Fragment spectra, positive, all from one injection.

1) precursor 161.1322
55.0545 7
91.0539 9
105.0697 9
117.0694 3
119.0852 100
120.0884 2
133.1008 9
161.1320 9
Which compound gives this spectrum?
Composition C12H17+; not identified further. Collision energy 27.5.
Assigned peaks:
- 161.1320 C12H17+ precursor
- 133.1008 C10H13+ (C2H4 lost)
- 119.0852 C9H11+ (C3H6 lost)
- 105.0697 C8H9+ (C4H8 lost)
- 91.0539 C7H7+ (C5H10 lost)
- 55.0545 C4H7+

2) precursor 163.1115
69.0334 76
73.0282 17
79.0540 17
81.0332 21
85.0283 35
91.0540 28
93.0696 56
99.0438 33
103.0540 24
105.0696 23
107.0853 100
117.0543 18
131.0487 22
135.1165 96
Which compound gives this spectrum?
Composition C11H15O+; not identified further. Collision energy 27.5.
Chance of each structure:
- Dihydroactinidiolide, CC1(C)CCCC2(C)OC(=O)C=C12 as [M+H-H2O]+ (25%)
- 5-methyl-4-[(Z)-prop-1-enyl]cyclohepta-1,3,5-trien-1-ol, CC=CC1=CC=C(O)CC=C1C as [M+H]+ (6%)
- 3-ethyl-3-methyl-4,5,6,7-tetrahydro-2-benzofuran-1-one, CCC1(C)OC(=O)C2=C1CCCC2 as [M+H-H2O]+ (4%)
- none of these (65%)
Assigned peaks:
- 135.1165 C10H15+ (CO lost)
- 107.0853 C8H11+ (C3H4O lost)
- 105.0696 C8H9+ (C3H6O lost)
- 103.0540 C8H7+ (C3H8O lost)
- 93.0696 C7H9+ (C4H6O lost)
- 91.0540 C7H7+ (C4H8O lost)
- 81.0332 C5H5O+ (C6H10 lost)
- 79.0540 C6H7+ (C5H8O lost)
- 69.0334 C4H5O+ (C7H10 lost)

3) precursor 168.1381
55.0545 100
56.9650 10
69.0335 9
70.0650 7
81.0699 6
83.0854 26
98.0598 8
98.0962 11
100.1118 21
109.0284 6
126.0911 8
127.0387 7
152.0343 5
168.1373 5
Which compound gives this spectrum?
Likely formula C10H17NO ([M+H]+, ion C10H18NO+). Collision energy 27.5.
Assigned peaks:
- 168.1373 C10H18NO+ precursor
- 126.0911 C7H12NO+ (C3H6 lost)
- 100.1118 C6H14N+ (C4H4O lost)
- 98.0962 C6H12N+ (C4H6O lost)
- 98.0598 C5H8NO+ (C5H10 lost)
- 83.0854 C6H11+ (C4H7NO lost)
- 81.0699 C6H9+ (C4H9NO lost)
- 70.0650 C4H8N+ (C6H10O lost)
- 69.0335 C4H5O+ (C6H13N lost)
- 55.0545 C4H7+

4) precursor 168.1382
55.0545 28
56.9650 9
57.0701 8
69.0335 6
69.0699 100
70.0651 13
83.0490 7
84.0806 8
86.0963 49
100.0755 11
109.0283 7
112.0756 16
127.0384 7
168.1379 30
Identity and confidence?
Composition C10H18NO+; not identified further. Collision energy 27.5.
Assigned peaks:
- 168.1379 C10H18NO+ precursor
- 112.0756 C6H10NO+ (C4H8 lost)
- 100.0755 C5H10NO+ (C5H8 lost)
- 86.0963 C5H12N+ (C5H6O lost)
- 84.0806 C5H10N+ (C5H8O lost)
- 83.0490 C5H7O+ (C5H11N lost)
- 70.0651 C4H8N+ (C6H10O lost)
- 69.0699 C5H9+ (C5H9NO lost)
- 69.0335 C4H5O+ (C6H13N lost)
- 57.0701 C4H9+
- 55.0545 C4H7+

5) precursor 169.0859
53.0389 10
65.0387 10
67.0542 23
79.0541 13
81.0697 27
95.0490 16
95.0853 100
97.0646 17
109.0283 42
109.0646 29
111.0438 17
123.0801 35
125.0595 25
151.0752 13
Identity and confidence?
Composition C9H13O3+; not identified further. Collision energy 27.5.
Assigned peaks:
- 151.0752 C9H11O2+ (H2O lost)
- 125.0595 C7H9O2+ (C2H4O lost)
- 123.0801 C8H11O+ (CH2O2 lost)
- 111.0438 C6H7O2+ (C3H6O lost)
- 109.0646 C7H9O+ (C2H4O2 lost)
- 109.0283 C6H5O2+ (C3H8O lost)
- 97.0646 C6H9O+ (C3H4O2 lost)
- 95.0853 C7H11+ (C2H2O3 lost)
- 95.0490 C6H7O+ (C3H6O2 lost)
- 81.0697 C6H9+ (C3H4O3 lost)
- 79.0541 C6H7+ (C3H6O3 lost)
- 67.0542 C5H7+
- 65.0387 C5H5+
- 53.0389 C4H5+

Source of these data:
Species named by the depositors: Manihot esculenta
Instrument: Q Exactive
Data set: Reference metabolome of Manihot esculenta, several tissues, redundant spectra removed
